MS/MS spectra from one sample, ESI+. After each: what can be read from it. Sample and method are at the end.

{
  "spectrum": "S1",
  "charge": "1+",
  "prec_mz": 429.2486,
  "ions": [[83.0493,10,"C5H7O+"],[101.0599,21,"C5H9O2+"],[107.0856,13,"C8H11+"],[111.0442,52,"C6H7O2+"],[129.0546,42,"C6H9O3+"],[133.1013,9,"C10H13+"],[147.0652,24,"C6H11O4+"],[149.0961,11,"C10H13O+"],[150.0997,8],[167.1067,9,"C10H15O2+"],[168.1102,11],[179.1069,11,"C11H15O2+"],[197.1169,10,"C11H17O3+"],[215.1279,100,"C11H19O4+"]]
}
Ion formula C22H37O8+; adduct and structure open. Observed at 618 s.

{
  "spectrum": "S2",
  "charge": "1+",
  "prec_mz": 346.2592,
  "ions": [[81.0701,42,"C6H9+"],[95.0856,52,"C7H11+"],[107.0856,21,"C8H11+"],[109.1012,42,"C8H13+"],[121.1012,31,"C9H13+"],[123.1169,19,"C9H15+"],[135.1168,33,"C10H15+"],[153.0910,25,"C9H13O2+"],[201.1638,73,"C15H21+"],[203.1796,15,"C15H23+"],[219.1745,71,"C15H23O+"],[251.2007,100,"C16H27O2+ (C2H9NO3 lost)"],[265.1795,15,"C16H25O3+ (C2H11NO2 lost)"],[297.2055,16,"C17H29O4+ (CH7NO lost)"]]
}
Ion formula C18H36NO5+; adduct and structure open. Observed at 618 s.

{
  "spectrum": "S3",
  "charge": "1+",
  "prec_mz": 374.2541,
  "ions": [[95.0855,55,"C7H11+"],[97.1012,27,"C7H13+"],[99.0804,62,"C6H11O+"],[109.1012,76,"C8H13+"],[125.0961,48,"C8H13O+"],[135.1167,24,"C10H15+"],[137.0961,44,"C9H13O+"],[155.1066,63,"C9H15O2+"],[163.1117,31,"C11H15O+"],[171.1015,23,"C9H15O3+"],[189.1121,100,"C9H17O4+"],[227.1278,66,"C12H19O4+"],[325.2010,51,"C18H29O5+ (CH7NO lost)"],[343.2117,69,"C18H31O6+ (CH5N lost)"]]
}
Ion C19H36NO6+, likely [M+NH4]+ of C19H32O6; structure open. Observed at 624 s.

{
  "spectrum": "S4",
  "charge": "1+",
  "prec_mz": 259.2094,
  "ions": [[77.0058,7,"C2H5OS+"],[81.0701,11,"C6H9+"],[83.0857,26,"C6H11+"],[85.1013,7,"C6H13+"],[95.0856,13,"C7H11+"],[97.1012,21,"C7H13+"],[107.0856,7,"C8H11+"],[109.1012,9,"C8H13+"],[111.1169,8,"C8H15+"],[121.1012,10,"C9H13+"],[135.1168,11,"C10H15+"],[191.1794,17,"C14H23+ (CH8OS lost)"],[209.1900,9,"C14H25O+ (CH6S lost)"],[259.2091,100,"C15H31OS+ (precursor)"]]
}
Ion formula probably C15H31OS+. Observed at 625 s.

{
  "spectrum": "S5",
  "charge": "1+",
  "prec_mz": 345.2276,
  "ions": [[83.0493,15,"C5H7O+"],[97.0648,12,"C6H9O+"],[101.0597,23,"C5H9O2+"],[107.0855,5,"C8H11+"],[111.0440,100,"C6H7O2+"],[115.0753,44,"C6H11O2+"],[129.0546,37,"C6H9O3+"],[135.1167,20,"C10H15+"],[143.0703,34,"C7H11O3+"],[147.0651,10,"C6H11O4+"],[153.1274,30,"C10H17O+"],[161.0809,26,"C7H13O4+"],[185.1535,11,"C11H21O2+"],[281.1747,7,"C16H25O4+ (C2H8O2 lost)"]]
}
Ion C18H33O6+, likely [M+H]+ of C18H32O6; structure open. Likely class: Fatty Acyls. Observed at 626 s.

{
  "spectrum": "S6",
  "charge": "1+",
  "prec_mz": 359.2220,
  "ions": [[81.0700,55,"C6H9+"],[91.0542,48,"C7H7+"],[95.0855,43,"C7H11+"],[105.0699,100,"C8H9+"],[109.1012,67,"C8H13+"],[119.0855,55,"C9H11+"],[131.0855,44,"C10H11+"],[133.1011,47,"C10H13+"],[143.0855,37,"C11H11+"],[145.1011,80,"C11H13+"],[157.1012,50,"C12H13+"],[177.0910,42,"C11H13O2+"],[243.1380,90],[299.2005,71]]
}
Level 3: related to the [M+H]+ ion of 9-hydroxy-1,4a-dimethyl-7-propan-2-yl-2,3,4,9,10,10a-hexahydrophenanthrene-1-carboxylic acid, CC(C)c1ccc2c(c1)C(O)CC1C(C)(C(=O)O)CCCC21C, with +C2H2O (+42.0106 Da). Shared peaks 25, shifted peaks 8. Likely C22H30O4, observed as [M+H]+. The formula is firmer than the structure. Observed at 632 s.

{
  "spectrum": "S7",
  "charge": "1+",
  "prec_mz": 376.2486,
  "ions": [[81.0700,39,"C6H9+"],[91.0542,32,"C7H7+"],[95.0855,36,"C7H11+"],[105.0699,69,"C8H9+"],[109.1011,55,"C8H13+"],[119.0855,40,"C9H11+"],[131.0854,26,"C10H11+"],[133.1011,35,"C10H13+"],[145.1011,57,"C11H13+"],[157.1012,33,"C12H13+"],[177.0909,38,"C11H13O2+"],[243.1379,98,"C16H19O2+"],[257.1535,37,"C17H21O2+"],[299.2004,100,"C20H27O2+ (C2H7NO2 lost)"]]
}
Ion formula C22H34NO4+; adduct and structure open. Observed at 632 s.

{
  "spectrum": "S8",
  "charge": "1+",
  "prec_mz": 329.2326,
  "ions": [[81.0701,4],[93.0699,3],[95.0856,5,"C7H11+"],[97.0648,4,"C6H9O+"],[109.1012,3],[111.0441,5,"C6H7O2+"],[111.0805,3],[115.0754,3],[125.0597,7,"C7H9O2+"],[139.0754,40,"C8H11O2+"],[143.0703,3],[167.0703,100,"C9H11O3+"],[185.0808,11,"C9H13O4+"],[199.0963,7,"C10H15O4+"]]
}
Ion C18H33O5+, likely [M+H]+ of C18H32O5; structure open. Observed at 635 s.

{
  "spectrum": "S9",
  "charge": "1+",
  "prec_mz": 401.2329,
  "ions": [[83.0857,13,"C6H11+"],[89.0598,17],[93.0700,17,"C7H9+"],[107.0856,26,"C8H11+"],[111.1169,19,"C8H15+"],[121.1012,27,"C9H13+"],[125.0598,11,"C7H9O2+"],[129.1274,16,"C8H17O+"],[135.1168,100,"C10H15+"],[149.1326,11,"C11H17+"],[151.0755,25,"C9H11O2+"],[169.0860,30,"C9H13O3+"],[191.1794,13,"C14H23+"],[195.1227,35,"C8H19O5+"]]
}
Ion formula probably C24H33O5+. Observed at 638 s.

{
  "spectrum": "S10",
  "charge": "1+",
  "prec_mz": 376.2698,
  "ions": [[81.0701,9,"C6H9+"],[83.0857,6,"C6H11+"],[87.0442,10,"C4H7O2+"],[95.0856,9,"C7H11+"],[97.1013,7,"C7H13+"],[101.0598,67,"C5H9O2+"],[107.0855,7,"C8H11+"],[109.1012,7,"C8H13+"],[115.0390,13,"C5H7O3+"],[121.1013,5,"C9H13+"],[129.0546,100,"C6H9O3+"],[163.1482,31,"C12H19+"],[181.1587,30,"C12H21O+"],[213.1849,47,"C13H25O2+"]]
}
Ion C19H38NO6+, likely [M+NH4]+ of C19H34O6; structure open. Likely class: Fatty Acyls. Observed at 643 s.

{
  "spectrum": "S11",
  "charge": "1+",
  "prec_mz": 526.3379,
  "ions": [[85.1013,28,"C6H13+"],[89.0598,77],[95.0856,51,"C7H11+"],[97.0649,29,"C6H9O+"],[107.0856,29,"C8H11+"],[109.1011,31,"C8H13+"],[111.1168,25,"C8H15+"],[114.0550,22,"C5H8NO2+"],[133.0861,49],[133.1012,27,"C10H13+"],[147.0806,48,"C10H11O+"],[300.1444,22,"C14H22NO6+"],[302.1597,33,"C14H24NO6+"],[508.3276,100,"C28H46NO7+ (H2O lost)"]]
}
Ion formula C28H48NO8+; adduct and structure open. Observed at 645 s.

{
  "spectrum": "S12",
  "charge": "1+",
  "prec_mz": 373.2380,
  "ions": [[81.0701,82,"C6H9+"],[83.0857,84,"C6H11+"],[95.0856,68,"C7H11+"],[107.0856,55,"C8H11+"],[109.1012,64,"C8H13+"],[111.0441,88,"C6H7O2+"],[111.0805,95,"C7H11O+"],[115.0755,57,"C6H11O2+"],[139.0755,72,"C8H11O2+"],[143.0703,97,"C7H11O3+"],[161.0809,60,"C7H13O4+"],[189.1123,100,"C9H17O4+"],[197.1326,59,"C15H17+"],[373.2386,100,"C23H33O4+ (precursor)"]]
}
Ion formula C23H33O4+; adduct and structure open. Observed at 646 s.

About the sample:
Source given for the study: environmental samples
Mass spectrometer: Q Exactive
Preparation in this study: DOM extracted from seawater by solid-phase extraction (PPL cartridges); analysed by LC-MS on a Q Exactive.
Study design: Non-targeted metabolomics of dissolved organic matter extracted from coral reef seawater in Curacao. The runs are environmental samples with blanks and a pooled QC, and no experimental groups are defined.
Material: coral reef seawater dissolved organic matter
Method: Q Exactive LC-MS
Extract: solid-phase extraction (PPL)
Setting: coral reef
Dataset: DOM - Curacao Coral Reef
